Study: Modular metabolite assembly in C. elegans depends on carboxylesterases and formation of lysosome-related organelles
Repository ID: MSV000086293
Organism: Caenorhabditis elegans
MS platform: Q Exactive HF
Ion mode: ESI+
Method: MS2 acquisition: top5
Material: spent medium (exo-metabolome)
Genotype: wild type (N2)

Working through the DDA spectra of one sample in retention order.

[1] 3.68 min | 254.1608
- over 30%: 195.113 [C10H15N2O2+], 254.161 [precursor]
- 5 to 30%: 194.129 [C10H16N3O+], 237.134
- up to 5%: 167.118
Likely formula C11H19N5O2 ([M+H]+, ion C11H20N5O2+). Likely class: Carboxylic acids and derivatives.
Structure candidates for C11H19N5O2 [M+H]+, most likely first: Verpacamide A, NC(N)=NCCCC1NC(=O)C2CCCN2C1=O, p=0.43; not listed, p=0.57

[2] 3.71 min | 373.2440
- over 30%: 243.134 [C11H19N2O4+], 373.244 [precursor]
- 5 to 30%: 100.076 [C5H10NO+], 268.201, 356.216, 201.123 [C9H17N2O3+], 225.123 [C11H17N2O3+], 114.092 [C6H12NO+], 112.076 [C6H10NO+]
- up to 5%: 169.134 [C9H17N2O+]
Likely formula C17H32N4O5 ([M+H]+, ion C17H33N4O5+). Likely class: Carboxylic acids and derivatives.
Structure candidates for C17H32N4O5 [M+H]+, most likely first: CC(=O)NCCCCNCCCNC(=O)CCCC(NC(C)=O)C(=O)O (in silico), p=0.11; not listed, p=0.89

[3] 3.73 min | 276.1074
- over 30%: 138.055 [C7H8NO2+]
- 5 to 30%: 126.055 [C6H8NO2+], 144.066 [C6H10NO3+], 168.065 [C8H10NO3+], 84.045 [C4H6NO+], 98.060 [C5H8NO+]
- up to 5%: 186.076 [C8H12NO4+], 96.045, 109.029, 127.039
Ion formula C11H18NO7+; adduct and structure open. Likely class: Organooxygen compounds.

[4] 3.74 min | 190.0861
- over 30%: 130.065 [C9H8N+], 144.081 [C10H10N+], 118.065 [C8H8N+], 172.076 [C11H10NO+], 190.086 [precursor]
- 5 to 30%: 73.029, 160.076 [C10H10NO+]
- up to 5%: 132.081 [C9H10N+]
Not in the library, but it fragments like Indolelactic acid (O=C(O)C(O)Cc1c[nH]c2ccccc12) offset by -15.9949 = -O. (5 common, 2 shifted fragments) So [M+H]+ of C11H11NO2. The formula is firmer than the structure.

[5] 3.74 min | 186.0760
- over 30%: 138.055 [C7H8NO2+], 144.066 [C6H10NO3+]
- 5 to 30%: 126.055 [C6H8NO2+], 186.077 [precursor], 168.065 [C8H10NO3+], 96.045 [C5H6NO+], 98.060 [C5H8NO+]
- up to 5%: 109.029 [C6H5O2+], 97.029, 127.039
Ion formula C8H12NO4+; adduct and structure open. Likely class: Organooxygen compounds.
Structure candidates, most likely first: N-acetylglucosamine, CC(=O)NC1C(O)OC(CO)C(O)C1O as [M+H-2H2O]+, p=0.30; N-Acetyl-D-Mannosamine, CC(=O)NC(C=O)C(O)C(O)C(O)CO as [M+H-2H2O]+, p=0.13; CC(=O)NC1C2OCC(O2)C(O)C1O as [M+H-H2O]+, p=0.09; 2-Acetamidoglucal, CC(=O)NC1=COC(CO)C(O)C1O as [M+H-H2O]+, p=0.08; CC(=O)NC1=CC(O)C(CO)OC1O as [M+H-H2O]+, p=0.06; not listed, p=0.34

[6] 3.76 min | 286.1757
- over 30%: 112.112 [C7H14N+], 86.097 [C5H12N+], 156.066 [C7H10NO3+], 173.092 [C7H13N2O3+]
- 5 to 30%: 129.103 [C6H13N2O+], 84.081 [C5H10N+], 70.066 [C4H8N+], 286.180 [precursor], 130.050 [C5H8NO3+], 92.037 [C5H4N2+•]
Likely formula C13H23N3O4 ([M+H]+, ion C13H24N3O4+).

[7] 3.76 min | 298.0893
- over 30%: 298.090 [precursor], 226.069 [C8H13NNaO5+]
- 5 to 30%: 208.058 [C8H11NNaO4+], 282.051, 113.021 [C3H6NaO3+], 83.011 [C2H4NaO2+], 86.097 [C5H12N+], 284.031, 266.186
- up to 5%: 281.113
Likely formula C11H17NO7 ([M+Na]+, ion C11H17NNaO7+).
Structure candidates for C11H17NO7 [M+Na]+, most likely first: CC(O)=NC1C2OCC(O2)C(O)C1OC(C)C(=O)O, p=0.29; CC(=O)NC1C2COC(O2)C(O)C1OC(C)C(=O)O, p=0.05; not listed, p=0.66

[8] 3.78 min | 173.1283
- over 30%: 114.092 [C6H12NO+], 131.118 [C6H15N2O+]
- 5 to 30%: 72.081 [C4H10N+], 173.128 [precursor], 86.097 [C5H12N+], 113.108 [C6H13N2+]
- up to 5%: 156.138
Likely formula C8H16N2O2 ([M+H]+, ion C8H17N2O2+). Likely class: Carboxylic acids and derivatives.
Structure candidates for C8H16N2O2 [M+H]+, most likely first: N-(4-acetamidobutyl)acetamide, CC(=O)NCCCCNC(C)=O, p=0.30; not listed, p=0.70

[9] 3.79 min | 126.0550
- over 30%: 84.045 [C4H6NO+], 96.045 [C5H6NO+], 84.960
- 5 to 30%: 126.055 [precursor], 102.949, 98.060 [C5H8NO+], 84.938, 109.029 [C6H5O2+], 81.034 [C5H5O+], 84.081
Ion formula C6H8NO2+; adduct and structure open. May be an in-source fragment.

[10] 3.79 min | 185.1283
- over 30%: 185.128 [precursor]
- 5 to 30%: 153.102 [C8H13N2O+], 99.092 [C5H11N2+], 125.107 [C7H13N2+], 167.118 [C9H15N2O+]
- up to 5%: 72.081 [C4H10N+], 59.050 [C3H7O+], 168.077, 87.044 [C4H7O2+], 152.095
Ion formula C9H17N2O2+; adduct and structure open.

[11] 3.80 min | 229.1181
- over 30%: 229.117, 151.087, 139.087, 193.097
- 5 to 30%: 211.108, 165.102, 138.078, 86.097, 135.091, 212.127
Not annotated.

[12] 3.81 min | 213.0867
- over 30%: 195.076 [C9H11N2O3+], 181.061 [C8H9N2O3+], 195.113
- 5 to 30%: 213.088 [precursor], 153.066 [C7H9N2O2+], 199.071 [C8H11N2O4+], 177.102
- up to 5%: 135.091, 153.102, 137.071
Likely formula C9H12N2O4 ([M+H]+, ion C9H13N2O4+).

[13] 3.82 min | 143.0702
- over 30%: 97.065 [C6H9O+], 83.050 [C5H7O+], 143.070 [precursor], 125.060 [C7H9O2+], 55.055 [C4H7+]
- 5 to 30%: 81.070 [C6H9+], 79.055 [C6H7+], 84.081, 101.060 [C5H9O2+], 114.092
The ion is best explained as C7H11O3+.

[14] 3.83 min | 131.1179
- over 30%: 114.092 [C6H12NO+], 72.081 [C4H10N+]
- 5 to 30%: 107.951, 89.940, 131.118 [precursor], 71.930, 72.938, 72.045 [C3H6NO+], 125.961, 90.904
Ion formula C6H15N2O+; adduct and structure open. Likely class: Carboximidic acids and derivatives. May be an in-source fragment.

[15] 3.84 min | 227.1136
- over 30%: 168.077 [C7H10N3O2+], 114.092 [C6H12NO+]
- 5 to 30%: 72.081 [C4H10N+], 185.103 [C7H13N4O2+], 195.071, 100.076 [C5H10NO+], 227.114 [precursor], 209.092, 84.081 [C5H10N+], 137.071 [C7H9N2O+]
Likely formula C9H14N4O3 ([M+H]+, ion C9H15N4O3+).

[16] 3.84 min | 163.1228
- over 30%: 163.123 [precursor], 109.076 [C6H9N2+]
- 5 to 30%: 95.061 [C5H7N2+], 69.071 [C5H9+], 135.092 [C8H11N2+]
- up to 5%: 86.097 [C5H12N+], 121.076 [C7H9N2+], 133.076 [C8H9N2+], 145.076, 125.071
Ion formula C10H15N2+; adduct and structure open.

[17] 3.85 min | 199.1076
- over 30%: 199.108 [precursor], 163.087 [C9H11N2O+], 181.097 [C9H13N2O2+], 121.076 [C7H9N2+]
- 5 to 30%: 109.076 [C6H9N2+], 135.092 [C8H11N2+], 137.071 [C7H9N2O+], 133.076 [C8H9N2+], 151.087 [C8H11N2O+], 145.076 [C9H9N2+]
Likely formula C9H14N2O3 ([M+H]+, ion C9H15N2O3+). Likely class: Diazines.
Structure candidates for C9H14N2O3 [M+H]+, most likely first: 2-Methyl-3-(2',3',4'-trihydroxybutyl)pyrazine, Cc1nccnc1CC(O)C(O)CO, p=0.14; 4-(6-methylpyrazin-2-yl)butane-1,2,3-triol, Cc1cncc(CC(O)C(O)CO)n1, p=0.14; not listed, p=0.72

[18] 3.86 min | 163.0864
- over 30%: 163.087 [precursor], 135.092 [C8H11N2+]
- 5 to 30%: 109.076 [C6H9N2+], 69.071 [C5H9+], 95.061 [C5H7N2+], 133.076 [C8H9N2+], 121.076 [C7H9N2+], 145.076 [C9H9N2+], 86.097
- up to 5%: 146.060 [C9H8NO+]
Ion formula C9H11N2O+; adduct and structure open. May be an in-source fragment.

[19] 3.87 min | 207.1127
- over 30%: 207.113 [precursor]
- 5 to 30%: 146.060 [C9H8NO+], 56.050 [C3H6N+], 189.102 [C11H13N2O+], 190.086 [C11H12NO2+], 172.076 [C11H10NO+], 134.060 [C8H8NO+]
- up to 5%: 161.108 [C10H13N2+], 165.103 [C9H13N2O+], 86.097 [C5H12N+]
Ion formula C11H15N2O2+; adduct and structure open.

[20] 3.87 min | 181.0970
- over 30%: 181.097 [precursor], 163.086 [C9H11N2O+]
- 5 to 30%: 121.076 [C7H9N2+], 135.100, 135.091 [C8H11N2+]
- up to 5%: 153.139, 137.071 [C7H9N2O+], 133.076 [C8H9N2+], 164.034, 70.066 [C4H8N+]
Ion formula C9H13N2O2+; adduct and structure open.

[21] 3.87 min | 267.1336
- over 30%: 267.134 [precursor]
- 5 to 30%: 137.107 [C8H13N2+]
- up to 5%: 86.097 [C5H12N+], 249.122, 114.092 [C6H12NO+], 171.150, 100.076 [C5H10NO+], 72.081 [C4H10N+], 113.108 [C6H13N2+], 193.133
C13H19N2O4+ fits the precursor and fragments; [M+H]+ of C13H18N2O4. Structure not assigned.

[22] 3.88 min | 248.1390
- over 30%: 72.081 [C4H10N+], 163.098, 177.066 [C9H9N2O2+]
- 5 to 30%: 86.097 [C5H12N+], 131.061 [C8H7N2+], 100.076 [C5H10NO+], 171.149, 84.081 [C5H10N+]
- up to 5%: 112.113 [C7H14N+], 114.092 [C6H12NO+]
Ion formula C13H18N3O2+; adduct and structure open.

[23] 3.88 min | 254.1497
- over 30%: 100.076 [C5H10NO+], 195.113 [C10H15N2O2+], 254.153 [precursor]
- 5 to 30%: 155.082 [C7H11N2O2+], 86.097 [C5H12N+], 137.071 [C7H9N2O+], 169.097 [C8H13N2O2+]
- up to 5%: 194.129 [C10H16N3O+], 84.081, 236.139
Likely formula C12H19N3O3 ([M+H]+, ion C12H20N3O3+).

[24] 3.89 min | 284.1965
- over 30%: 284.196 [precursor], 209.128 [C11H17N2O2+], 266.186 [C14H24N3O2+]
- 5 to 30%: 181.097 [C9H13N2O2+], 220.181 [C13H22N3+], 114.092 [C6H12NO+], 125.071 [C6H9N2O+], 98.097 [C6H12N+], 72.081 [C4H10N+], 86.097 [C5H12N+]
Tentative composition C14H26N3O3+.

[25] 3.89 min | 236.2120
- over 30%: 236.212 [precursor]
- 5 to 30%: 151.123 [C9H15N2+], 86.097 [C5H12N+]
- up to 5%: 114.092
Likely formula C14H25N3 ([M+H]+, ion C14H26N3+).

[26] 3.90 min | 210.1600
- over 30%: 210.160 [precursor], 164.107 [C10H14NO+], 114.092 [C6H12NO+]
- 5 to 30%: 125.108 [C7H13N2+], 97.076 [C5H9N2+], 86.097 [C5H12N+], 99.092 [C5H11N2+], 72.081 [C4H10N+], 169.097
- up to 5%: 83.061 [C4H7N2+]
Tentative composition C11H20N3O+.

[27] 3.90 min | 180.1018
- over 30%: 134.097 [C9H12N+]
- 5 to 30%: 180.102 [precursor], 162.091 [C10H12NO+]
- up to 5%: 131.049
Likely formula C10H13NO2 ([M+H]+, ion C10H14NO2+).
Structure candidates for C10H13NO2 [M+H]+, most likely first: N-Methylphenylalanine, CNC(Cc1ccccc1)C(=O)O, p=0.06; fusaric acid, CCCCc1ccc(C(=O)O)nc1, p=0.04; not listed, p=0.90

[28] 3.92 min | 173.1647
- over 30%: 73.077 [C3H9N2+], 86.097 [C5H12N+], 173.165 [precursor], 114.092 [C6H12NO+], 156.138 [C9H18NO+], 86.061 [C4H8NO+]
- 5 to 30%: 101.060, 131.118 [C6H15N2O+], 141.102, 156.113
Likely formula C9H20N2O ([M+H]+, ion C9H21N2O+).

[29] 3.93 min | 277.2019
- over 30%: 189.102 [C11H13N2O+]
- 5 to 30%: 72.081 [C4H10N+], 260.176 [C15H22N3O+], 277.203 [precursor], 206.129 [C11H16N3O+]
- up to 5%: 84.081 [C5H10N+], 161.071
Likely formula C15H24N4O ([M+H]+, ion C15H25N4O+).

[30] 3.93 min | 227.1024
- over 30%: 209.092 [C10H13N2O3+], 167.081 [C8H11N2O2+], 227.103 [precursor]
- up to 5%: 181.097, 114.092
Likely formula C10H14N2O4 ([M+H]+, ion C10H15N2O4+).

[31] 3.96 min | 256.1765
- over 30%: 197.129 [C10H17N2O2+], 256.177 [precursor]
- 5 to 30%: 239.150 [C11H19N4O2+], 169.134 [C9H17N2O+], 196.145 [C10H18N3O+]
- up to 5%: 84.081 [C5H10N+], 157.133, 60.056, 168.150, 70.066
Likely formula C11H21N5O2 ([M+H]+, ion C11H22N5O2+). Likely class: Carboxylic acids and derivatives.
Structure candidates for C11H21N5O2 [M+H]+, most likely first: CC(C)C1NC(=O)C(CCCNC(=N)N)NC1=O (in silico), p=0.18; not listed, p=0.82

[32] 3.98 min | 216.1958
- over 30%: 216.196 [precursor], 116.107 [C6H14NO+], 76.076 [C3H10NO+]
- 5 to 30%: 86.097 [C5H12N+], 72.081 [C4H10N+], 198.096, 100.076 [C5H10NO+], 117.075, 84.081 [C5H10N+], 114.092 [C6H12NO+]
Ion formula C12H26NO2+; adduct and structure open.

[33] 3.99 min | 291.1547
- over 30%: 100.076 [C5H10NO+], 146.081 [C6H12NO3+]
- 5 to 30%: 245.149 [C11H21N2O4+], 118.086 [C5H12NO2+], 116.071, 201.123 [C9H17N2O3+], 128.071 [C6H10NO2+], 72.081, 84.081 [C5H10N+], 227.139 [C11H19N2O3+]
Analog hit: a known compound | CC(NC(C(=O)O)C(C)O)C(=O)O | [M+H]+ | delta +99.0684 | +C5H9NO. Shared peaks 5, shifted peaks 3. So [M+H]+ of C12H22N2O6. The scaffold is a hypothesis.

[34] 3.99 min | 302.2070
- over 30%: 183.149 [C10H19N2O+], 302.208 [precursor], 86.097 [C5H12N+], 172.097 [C8H14NO3+], 84.081 [C5H10N+]
- 5 to 30%: 103.123 [C5H15N2+], 100.076 [C5H10NO+], 228.171 [C11H22N3O2+], 284.197 [C14H26N3O3+], 144.066 [C6H10NO3+]
Likely formula C14H27N3O4 ([M+H]+, ion C14H28N3O4+). Likely class: Carboxylic acids and derivatives.

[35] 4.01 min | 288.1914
- over 30%: 147.113 [C6H15N2O2+], 130.086 [C6H12NO2+], 114.092 [C6H12NO+], 129.102 [C6H13N2O+], 84.081 [C5H10N+]
- 5 to 30%: 288.192 [precursor], 72.081 [C4H10N+], 229.101, 142.086
- up to 5%: 181.098
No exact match. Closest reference: isoleucyl-lysine, CCC(C)C(N)C(=O)NC(CCCCN)C(=O)O ([M+H]+ 260.1969), shifted by +27.9949 (+CO). (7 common, 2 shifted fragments) Ion C13H26N3O4+, neutral C13H25N3O4. Treat the relationship as a lead only.

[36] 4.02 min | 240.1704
- over 30%: 240.171 [precursor], 114.092 [C6H12NO+]
- 5 to 30%: 127.087 [C6H11N2O+], 72.081 [C4H10N+], 163.123 [C10H15N2+], 169.097 [C8H13N2O2+], 86.097 [C5H12N+], 222.160 [C12H20N3O+], 137.071 [C7H9N2O+]
- up to 5%: 84.081 [C5H10N+]
Ion formula C12H22N3O2+; adduct and structure open.

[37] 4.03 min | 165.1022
- over 30%: 165.102 [precursor], 123.092 [C7H11N2+]
- up to 5%: 137.107 [C8H13N2+], 137.071 [C7H9N2O+], 147.092, 109.076
Ion formula C9H13N2O+; adduct and structure open.

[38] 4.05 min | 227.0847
- over 30%: 125.071 [C6H9N2O+]
- 5 to 30%: 227.085 [precursor], 70.066 [C4H8N+], 153.066 [C7H9N2O2+], 199.090 [C9H15N2OS+], 182.063 [C9H12NOS+], 209.128
- up to 5%: 181.097, 115.021, 136.076
Tentative composition C10H15N2O2S+.
